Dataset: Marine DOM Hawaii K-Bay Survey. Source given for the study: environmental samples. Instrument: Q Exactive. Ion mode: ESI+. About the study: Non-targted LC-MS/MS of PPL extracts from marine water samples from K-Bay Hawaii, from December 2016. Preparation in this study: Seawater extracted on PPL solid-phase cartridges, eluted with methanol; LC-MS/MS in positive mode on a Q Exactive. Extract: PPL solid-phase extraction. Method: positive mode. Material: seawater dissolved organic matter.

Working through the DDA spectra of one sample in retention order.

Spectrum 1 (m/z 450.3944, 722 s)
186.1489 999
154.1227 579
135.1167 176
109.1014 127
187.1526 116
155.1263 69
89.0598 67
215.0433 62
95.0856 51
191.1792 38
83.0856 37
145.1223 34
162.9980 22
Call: Composition C28H52NO3+; not identified further. Confidence 1.00.
Peak assignments: 186.1489: C10H20NO2+ | 154.1227: C9H16NO+ | 135.1167: C10H15+ | 109.1014: C8H13+ | 95.0856: C7H11+

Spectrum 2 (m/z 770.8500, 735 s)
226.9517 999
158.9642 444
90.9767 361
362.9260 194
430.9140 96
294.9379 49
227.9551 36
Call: Unassigned.

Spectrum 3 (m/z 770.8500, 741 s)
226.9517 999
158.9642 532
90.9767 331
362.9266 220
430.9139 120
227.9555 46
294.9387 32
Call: Not annotated.

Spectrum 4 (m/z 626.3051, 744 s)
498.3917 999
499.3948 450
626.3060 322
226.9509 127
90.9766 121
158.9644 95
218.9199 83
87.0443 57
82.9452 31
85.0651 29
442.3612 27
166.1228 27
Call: Not annotated.

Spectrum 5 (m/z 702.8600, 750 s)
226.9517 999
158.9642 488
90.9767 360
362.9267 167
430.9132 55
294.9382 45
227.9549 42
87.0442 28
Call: Not annotated.

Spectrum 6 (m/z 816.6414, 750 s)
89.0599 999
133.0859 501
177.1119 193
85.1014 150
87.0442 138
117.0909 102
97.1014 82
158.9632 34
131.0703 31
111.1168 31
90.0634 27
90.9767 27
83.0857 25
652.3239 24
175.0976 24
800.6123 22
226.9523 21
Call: C42H90NO13+; most likely C42H86O13 as [M+NH4]+. No structure assigned. Class: Organooxygen compounds. Confidence 0.96.
Peak assignments: 177.1119: C8H17O4+ | 133.0859: C6H13O3+ | 117.0909: C6H13O2+ | 97.1014: C7H13+ | 89.0599: C4H9O2+ | 87.0442: C4H7O2+ | 85.1014: C6H13+
Candidates for C42H86O13 [M+NH4]+, with the chance of each: CCCCCCCCCCCCCCCCCCOCCOCCOCCOCCOCCOCCOCCOCCOCCOCCOCCOCCO: 0.30 | other: 0.70

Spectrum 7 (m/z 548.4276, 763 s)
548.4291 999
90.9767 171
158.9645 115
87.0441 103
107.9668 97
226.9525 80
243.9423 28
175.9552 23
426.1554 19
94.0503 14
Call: Unknown.

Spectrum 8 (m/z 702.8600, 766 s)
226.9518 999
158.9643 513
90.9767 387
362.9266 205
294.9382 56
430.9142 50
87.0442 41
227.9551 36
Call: Unassigned.

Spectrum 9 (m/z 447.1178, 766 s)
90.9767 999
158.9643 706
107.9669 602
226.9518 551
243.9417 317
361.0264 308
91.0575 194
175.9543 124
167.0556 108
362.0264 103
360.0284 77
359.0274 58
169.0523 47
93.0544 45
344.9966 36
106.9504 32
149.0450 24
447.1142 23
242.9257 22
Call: No annotation.

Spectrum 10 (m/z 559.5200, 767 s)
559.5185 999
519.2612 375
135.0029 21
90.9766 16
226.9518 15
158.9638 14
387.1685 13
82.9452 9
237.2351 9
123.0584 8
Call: Unassigned.

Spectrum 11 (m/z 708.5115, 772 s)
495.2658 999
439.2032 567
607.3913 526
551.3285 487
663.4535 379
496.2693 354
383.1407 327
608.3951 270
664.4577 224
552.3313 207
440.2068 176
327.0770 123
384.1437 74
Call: Unknown.

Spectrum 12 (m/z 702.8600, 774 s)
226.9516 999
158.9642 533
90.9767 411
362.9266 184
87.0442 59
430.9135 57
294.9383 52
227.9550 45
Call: Unknown.

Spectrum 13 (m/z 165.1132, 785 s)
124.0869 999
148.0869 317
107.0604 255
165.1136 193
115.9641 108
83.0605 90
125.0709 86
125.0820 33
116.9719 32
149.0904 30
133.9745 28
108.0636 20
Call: Composition C8H13N4+; not identified further. Confidence 1.00.
Peak assignments: 165.1136: C8H13N4+ (precursor) | 148.0869: C8H10N3+ (loss of NH3) | 124.0869: C6H10N3+ (loss of C2H3N) | 107.0604: C6H7N2+ (loss of C2H6N2) | 83.0605: C4H7N2+ (loss of C4H6N2)
